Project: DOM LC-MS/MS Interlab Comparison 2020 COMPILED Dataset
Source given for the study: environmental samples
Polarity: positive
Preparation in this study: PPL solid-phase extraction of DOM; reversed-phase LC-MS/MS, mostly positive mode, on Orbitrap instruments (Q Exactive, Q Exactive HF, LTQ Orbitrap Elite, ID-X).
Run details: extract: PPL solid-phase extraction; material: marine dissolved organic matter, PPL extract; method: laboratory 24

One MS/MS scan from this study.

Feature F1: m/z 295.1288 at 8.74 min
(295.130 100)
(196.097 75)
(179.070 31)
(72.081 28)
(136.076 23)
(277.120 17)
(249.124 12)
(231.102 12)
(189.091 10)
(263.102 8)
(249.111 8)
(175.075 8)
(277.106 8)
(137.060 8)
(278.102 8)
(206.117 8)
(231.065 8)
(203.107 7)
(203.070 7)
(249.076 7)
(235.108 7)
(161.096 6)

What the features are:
F1 (295.1288): Composition C14H19N2O5+; not identified further. Class: Carboxylic acids and derivatives.
Assigned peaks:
- 72.081 C4H10N+
- 136.076 C8H10NO+
- 137.060 C8H9O2+
- 161.096 C11H13O+
- 175.075 C11H11O2+
- 179.070 C10H11O3+
- 189.091 C12H13O2+
- 196.097 C10H14NO3+ (C4H5NO2 lost)
- 203.070 C12H11O3+ (C2H8N2O2 lost)
- 203.107 C13H15O2+ (CH4N2O3 lost)
- 206.117 C12H16NO2+ (C2H3NO3 lost)
- 231.065 C13H11O4+ (CH8N2O lost)
- 235.108 C12H15N2O3+ (C2H4O2 lost)
- 249.076 C13H13O5+ (CH6N2 lost)
- 249.124 C13H17N2O3+ (CH2O2 lost)
- 263.102 C13H15N2O4+ (CH4O lost)
- 278.102 C14H16NO5+ (NH3 lost)
- 295.130 precursor
